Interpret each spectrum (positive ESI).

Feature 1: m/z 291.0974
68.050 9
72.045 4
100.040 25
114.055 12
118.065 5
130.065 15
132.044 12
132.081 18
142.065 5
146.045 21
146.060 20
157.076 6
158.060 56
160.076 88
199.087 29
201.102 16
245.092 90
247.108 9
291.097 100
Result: Likely formula C14H14N2O5 ([M+H]+, ion C14H15N2O5+). Likely class: Carboxylic acids and derivatives. Observed at 284 s.
Peaks: 68.050 = C4H6N+ | 72.045 = C3H6NO+ | 100.040 = C4H6NO2+ (C10H9NO3 lost) | 114.055 = C5H8NO2+ (C9H7NO3 lost) | 118.065 = C8H8N+ (C6H7NO5 lost) | 130.065 = C9H8N+ (C5H7NO5 lost) | 132.044 = C8H6NO+ (C6H9NO4 lost) | 132.081 = C9H10N+ (C5H5NO5 lost) | 142.065 = C10H8N+ (C4H7NO5 lost) | 146.045 = C5H8NO4+ (C9H7NO lost) | 146.060 = C9H8NO+ (C5H7NO4 lost) | 157.076 = C10H9N2+ (C4H6O5 lost) | 158.060 = C10H8NO+ (C4H7NO4 lost) | 160.076 = C10H10NO+ (C4H5NO4 lost) | 199.087 = C12H11N2O+ (C2H4O4 lost) | 201.102 = C12H13N2O+ (C2H2O4 lost) | 245.092 = C13H13N2O3+ (CH2O2 lost) | 247.108 = C13H15N2O3+ (CO2 lost) | 291.097 = precursor

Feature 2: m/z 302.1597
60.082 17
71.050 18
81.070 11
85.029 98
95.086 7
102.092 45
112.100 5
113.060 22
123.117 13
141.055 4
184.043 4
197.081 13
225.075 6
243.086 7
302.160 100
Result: Lipid: CAR 7:2;O2 (C14H23NO6, [M+H]+). Observed at 285 s.
Peaks: 60.082 = C3H10N+ | 71.050 = C4H7O+ | 81.070 = C6H9+ | 85.029 = C4H5O2+ | 95.086 = C7H11+ | 102.092 = C5H12NO+ | 113.060 = C6H9O2+ (C8H15NO4 lost) | 123.117 = C9H15+ (C5H9NO6 lost) | 141.055 = C7H9O3+ (C7H15NO3 lost) | 197.081 = C10H13O4+ (C4H11NO2 lost) | 302.160 = precursor

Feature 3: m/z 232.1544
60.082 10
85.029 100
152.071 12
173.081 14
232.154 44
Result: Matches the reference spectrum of CAR 4:0: C11H22NO4, ion [M]+. Belongs to acylcarnitine. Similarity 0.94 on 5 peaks. Observed at 286 s.
Peaks: 60.082 = C3H10N+ (C8H12O4 lost) | 85.029 = C4H5O2+ (C7H17NO2 lost) | 173.081 = C8H13O4+ (C3H9N lost) | 232.154 = precursor

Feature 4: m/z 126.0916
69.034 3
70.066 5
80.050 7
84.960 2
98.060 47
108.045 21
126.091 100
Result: The ion is C7H12NO+. Possibly formed in the source. Observed at 287 s.
Peaks: 69.034 = C4H5O+ (C3H7N lost) | 70.066 = C4H8N+ (C3H4O lost) | 80.050 = C5H6N+ (C2H6O lost) | 98.060 = C5H8NO+ (C2H4 lost) | 126.091 = precursor

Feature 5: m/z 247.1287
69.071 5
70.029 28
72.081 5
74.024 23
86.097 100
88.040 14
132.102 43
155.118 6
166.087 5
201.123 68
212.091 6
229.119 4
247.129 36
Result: Likely formula C10H18N2O5 ([M+H]+, ion C10H19N2O5+). Observed at 289 s.
Peaks: 69.071 = C5H9+ (C5H10N2O5 lost) | 70.029 = C3H4NO+ (C7H15NO4 lost) | 72.081 = C4H10N+ (C6H9NO5 lost) | 74.024 = C2H4NO2+ (C8H15NO3 lost) | 86.097 = C5H12N+ (C5H7NO5 lost) | 88.040 = C3H6NO2+ (C7H13NO3 lost) | 132.102 = C6H14NO2+ (C4H5NO3 lost) | 155.118 = C8H15N2O+ (C2H4O4 lost) | 166.087 = C9H12NO2+ (CH7NO3 lost) | 201.123 = C9H17N2O3+ (CH2O2 lost) | 229.119 = C10H17N2O4+ (H2O lost) | 247.129 = precursor
Chance of each structure for C10H18N2O5 [M+H]+: beta-Aspartylleucine, CC(C)CC(NC(=O)CC(N)C(=O)O)C(=O)O: 0.43 | Asp-Ile, CCC(C)C(NC(=O)C(N)CC(=O)O)C(=O)O: 0.03 | other: 0.54

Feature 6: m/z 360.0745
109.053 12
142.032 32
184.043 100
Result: Likely formula C14H17NO8S ([M+H]+, ion C14H18NO8S+). Likely class: Organooxygen compounds. Observed at 289 s.
Peaks: 109.053 = C6H7NO+• | 142.032 = C6H8NOS+ | 184.043 = C8H10NO2S+ (C6H8O6 lost)

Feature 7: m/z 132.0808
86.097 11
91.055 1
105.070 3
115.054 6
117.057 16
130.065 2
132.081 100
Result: The ion is C9H10N+. Likely class: Indoles and derivatives. Observed at 290 s.
Peaks: 91.055 = C7H7+ (C2H3N lost) | 105.070 = C8H9+ (HCN lost) | 115.054 = C9H7+ (NH3 lost) | 117.057 = C8H7N+• | 132.081 = precursor

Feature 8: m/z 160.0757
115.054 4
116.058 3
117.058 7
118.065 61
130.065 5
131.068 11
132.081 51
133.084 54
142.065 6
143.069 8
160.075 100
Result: Likely formula C10H9NO ([M+H]+, ion C10H10NO+). Likely class: Indoles and derivatives. Observed at 291 s.
Peaks: 115.054 = C9H7+ (CH3NO lost) | 117.058 = C8H7N+• | 118.065 = C8H8N+ (C2H2O lost) | 130.065 = C9H8N+ (CH2O lost) | 132.081 = C9H10N+ (CO lost) | 142.065 = C10H8N+ (H2O lost) | 160.075 = precursor
Chance of each structure for C10H9NO [M+H]+: Indole-3-acetaldehyde, O=CCc1c[nH]c2ccccc12: 0.29 | other: 0.71

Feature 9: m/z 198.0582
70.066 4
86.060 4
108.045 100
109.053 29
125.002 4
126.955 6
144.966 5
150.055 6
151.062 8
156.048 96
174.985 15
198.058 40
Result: The ion is C9H12NO2S+. Observed at 293 s.
Peaks: 70.066 = C4H8N+ (C5H4O2S lost) | 86.060 = C4H8NO+ (C5H4OS lost) | 108.045 = C6H6NO+ (C3H6OS lost) | 109.053 = C6H7NO+• | 150.055 = C8H8NO2+ (CH4S lost) | 156.048 = C7H10NOS+ (C2H2O lost) | 198.058 = precursor

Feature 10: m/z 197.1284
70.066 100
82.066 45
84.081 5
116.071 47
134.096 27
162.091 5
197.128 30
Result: The ion is C10H17N2O2+. Likely class: Carboxylic acids and derivatives. Observed at 294 s.
Peaks: 70.066 = C4H8N+ (C6H9NO2 lost) | 82.066 = C5H8N+ (C5H9NO2 lost) | 84.081 = C5H10N+ (C5H7NO2 lost) | 116.071 = C5H10NO2+ (C5H7N lost) | 134.096 = C9H12N+ (CH5NO2 lost) | 162.091 = C10H12NO+ (H2O + NH3 lost) | 197.128 = precursor

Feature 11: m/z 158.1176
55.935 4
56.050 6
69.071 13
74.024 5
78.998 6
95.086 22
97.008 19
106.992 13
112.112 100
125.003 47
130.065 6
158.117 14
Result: The ion is C8H16NO2+. Likely class: Carboxylic acids and derivatives. Observed at 294 s.
Peaks: 56.050 = C3H6N+ (C5H10O2 lost) | 69.071 = C5H9+ (C3H7NO2 lost) | 74.024 = C2H4NO2+ (C6H12 lost) | 95.086 = C7H11+ (CH5NO2 lost) | 112.112 = C7H14N+ (CH2O2 lost) | 158.117 = precursor
Chance of each structure for C8H15NO2 [M+H]+: 2-aminooct-5-enoic acid, CCC=CCCC(N)C(=O)O: 0.28 | 5-propylpyrrolidine-2-carboxylic acid, CCCC1CCC(C(=O)O)N1: 0.04 | other: 0.68

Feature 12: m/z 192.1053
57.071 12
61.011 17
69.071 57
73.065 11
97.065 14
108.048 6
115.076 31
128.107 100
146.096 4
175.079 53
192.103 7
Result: The ion is C8H18NO2S+. Observed at 298 s.
Peaks: 57.071 = C4H9+ (C4H9NO2S lost) | 61.011 = C2H5S+ (C6H13NO2 lost) | 69.071 = C5H9+ (C3H9NO2S lost) | 73.065 = C4H9O+ (C4H9NOS lost) | 97.065 = C6H9O+ (C2H9NOS lost) | 108.048 = C3H10NOS+ (C5H8O lost) | 115.076 = C6H11O2+ (C2H7NS lost) | 128.107 = C7H14NO+ (CH4OS lost) | 175.079 = C8H15O2S+ (NH3 lost)
Chance of each structure for C8H17NO2S [M+H]+: 6-(2-aminoethylsulfanyl)hexanoic acid, NCCSCCCCCC(=O)O: 0.16 | O=C(O)CCCCCNCCS (in silico): 0.05 | other: 0.79

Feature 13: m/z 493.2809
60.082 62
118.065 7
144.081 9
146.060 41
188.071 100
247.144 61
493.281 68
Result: The ion is C28H37N4O4+. Observed at 300 s.
Peaks: 60.082 = C3H10N+ | 118.065 = C8H8N+ | 144.081 = C10H10N+ | 146.060 = C9H8NO+ | 188.071 = C11H10NO2+ | 493.281 = precursor

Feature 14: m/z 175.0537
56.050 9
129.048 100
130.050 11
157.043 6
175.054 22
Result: Tentative composition C6H11N2O2S+. Likely class: Carboxylic acids and derivatives. Observed at 301 s.
Peaks: 56.050 = C3H6N+ (C3H5NO2S lost) | 129.048 = C5H9N2S+ (CH2O2 lost) | 157.043 = C6H9N2OS+ (H2O lost) | 175.054 = precursor
Chance of each structure for C6H10N2O2S [M+H]+: 2-(3-methyl-2-sulfanylideneimidazolidin-1-yl)acetic acid, CN1CCN(CC(=O)O)C1=S: 0.27 | other: 0.73

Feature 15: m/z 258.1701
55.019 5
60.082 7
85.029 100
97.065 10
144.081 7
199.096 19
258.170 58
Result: Level 3: CAR 6:1 | C13H23NO4 | [M+H]+. Double-bond position and branching are not determined. Observed at 303 s.
Peaks: 55.019 = C3H3O+ | 60.082 = C3H10N+ (C10H14O4 lost) | 85.029 = C4H5O2+ (C9H19NO2 lost) | 97.065 = C6H9O+ (C7H15NO3 lost) | 144.081 = C10H10N+ (C3H14O4 lost) | 199.096 = C10H15O4+ (C3H9N lost) | 258.170 = precursor

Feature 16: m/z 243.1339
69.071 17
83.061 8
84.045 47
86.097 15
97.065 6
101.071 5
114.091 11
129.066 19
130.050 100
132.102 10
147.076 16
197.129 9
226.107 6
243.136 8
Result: Likely formula C11H18N2O4 ([M+H]+, ion C11H19N2O4+). Likely class: Carboxylic acids and derivatives. Observed at 310 s.
Peaks: 69.071 = C5H9+ (C6H10N2O4 lost) | 83.061 = C4H7N2+ (C7H12O4 lost) | 84.045 = C4H6NO+ (C7H13NO3 lost) | 86.097 = C5H12N+ (C6H7NO4 lost) | 97.065 = C6H9O+ (C5H10N2O3 lost) | 101.071 = C4H9N2O+ (C7H10O3 lost) | 114.091 = C6H12NO+ (C5H7NO3 lost) | 129.066 = C5H9N2O2+ (C6H10O2 lost) | 130.050 = C5H8NO3+ (C6H11NO lost) | 132.102 = C6H14NO2+ (C5H5NO2 lost) | 147.076 = C5H11N2O3+ (C6H8O lost) | 197.129 = C10H17N2O2+ (CH2O2 lost) | 226.107 = C11H16NO4+ (NH3 lost) | 243.136 = precursor

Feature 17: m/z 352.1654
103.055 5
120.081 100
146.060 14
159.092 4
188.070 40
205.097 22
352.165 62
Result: [M+H]+ of H-phe-trp-oh (C20H21N3O3); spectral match. c1ccccc1CC(N)C(=O)NC(Cc1c[nH]c2ccccc12)C(=O)O. (Organic acids and derivatives / Carboxylic acids and derivatives). Observed at 315 s.
Peaks: 103.055 = C8H7+ | 120.081 = C8H10N+ phenylalanine immonium | 146.060 = C9H8NO+ | 159.092 = C10H11N2+ tryptophan immonium | 188.070 = C11H10NO2+ (*C(Cc1c[nH]c2ccccc12)C(=O)O) | 205.097 = C11H13N2O2+ (*NC(Cc1c[nH]c2ccccc12)C(=O)O) | 352.165 = precursor

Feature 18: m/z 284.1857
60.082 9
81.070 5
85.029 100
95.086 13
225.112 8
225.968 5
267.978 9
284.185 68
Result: Fragments are those of a acylcarnitine. Mass fits CAR 8:2, C15H25NO4, as [M+H]+. Observed at 318 s.
Peaks: 60.082 = C3H10N+ | 81.070 = C6H9+ | 85.029 = C4H5O2+ (C11H21NO2 lost) | 95.086 = C7H11+ (C8H15NO4 lost) | 225.112 = C12H17O4+ (C3H9N lost) | 284.185 = precursor

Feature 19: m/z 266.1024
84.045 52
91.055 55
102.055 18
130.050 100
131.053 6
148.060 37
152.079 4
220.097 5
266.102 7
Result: [M+H]+ of N-Phenylacetylglutamic acid (C13H15NO5); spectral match. O=C(O)CCC(NC(=O)Cc1ccccc1)C(=O)O. Class: Organic acids and derivatives > Carboxylic acids and derivatives. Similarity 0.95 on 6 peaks. Observed at 321 s.
Peaks: 84.045 = C4H6NO+ (C9H10O4 lost) | 91.055 = C7H7+ benzyl/tropylium | 102.055 = C4H8NO2+ (C9H8O3 lost) | 130.050 = C5H8NO3+ (C8H8O2 lost) | 148.060 = C5H10NO4+ (*NC(CCC(=O)O)C(=O)O) | 220.097 = C12H14NO3+ (CH2O2 lost) | 266.102 = precursor

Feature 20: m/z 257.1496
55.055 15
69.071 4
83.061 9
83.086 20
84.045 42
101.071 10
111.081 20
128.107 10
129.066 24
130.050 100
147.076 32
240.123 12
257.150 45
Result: Likely formula C12H20N2O4 ([M+H]+, ion C12H21N2O4+). Likely class: Carboxylic acids and derivatives. Observed at 322 s.
Peaks: 55.055 = C4H7+ | 69.071 = C5H9+ (C7H12N2O4 lost) | 83.061 = C4H7N2+ (C8H14O4 lost) | 83.086 = C6H11+ (C6H10N2O4 lost) | 84.045 = C4H6NO+ (C8H15NO3 lost) | 101.071 = C4H9N2O+ (C8H12O3 lost) | 111.081 = C7H11O+ (C5H10N2O3 lost) | 128.107 = C7H14NO+ (C5H7NO3 lost) | 129.066 = C5H9N2O2+ (C7H12O2 lost) | 130.050 = C5H8NO3+ (C7H13NO lost) | 147.076 = C5H11N2O3+ (C7H10O lost) | 240.123 = C12H18NO4+ (NH3 lost) | 257.150 = precursor
Chance of each structure for C12H20N2O4 [M+H]+: N(2)-[(2E)-3-methylhex-2-enoyl]-glutamine, CCCC(C)=CC(=O)NC(CCC(N)=O)C(=O)O: 0.17 | 5-amino-2-(hept-2-enoylamino)-5-oxopentanoic acid, CCCCC=CC(=O)NC(CCC(N)=O)C(=O)O (in silico): 0.06 | other: 0.77

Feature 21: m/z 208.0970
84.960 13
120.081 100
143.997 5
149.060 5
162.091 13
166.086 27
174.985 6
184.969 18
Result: N-acetylphenylalanine, C11H13NO3, [M+H]+, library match (level 2). SMILES C(C)(=O)NC(Cc1ccccc1)C(=O)O No standard was run, so an isomer is possible. Class: Organic acids and derivatives > Carboxylic acids and derivatives. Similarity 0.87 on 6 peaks. Observed at 328 s.
Peaks: 120.081 = C8H10N+ phenylalanine immonium | 149.060 = C9H9O2+ (*C(Cc1ccccc1)C(=O)O) | 162.091 = C10H12NO+ (CH2O2 lost) | 166.086 = C9H12NO2+ (C2H2O lost)

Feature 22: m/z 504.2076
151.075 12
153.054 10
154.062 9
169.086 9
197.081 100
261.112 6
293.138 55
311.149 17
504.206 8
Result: Likely formula C22H30O12 ([M+NH4]+, ion C22H34NO12+). Observed at 328 s.
Peaks: 151.075 = C9H11O2+ | 153.054 = C8H9O3+ | 169.086 = C9H13O3+ | 197.081 = C10H13O4+ | 261.112 = C15H17O4+ | 504.206 = precursor

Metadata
Sample origin: Homo sapiens
Study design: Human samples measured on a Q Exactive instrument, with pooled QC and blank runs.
This injection: method: Q Exactive
Title: data grenoble-08-06-2020-blabla
Repository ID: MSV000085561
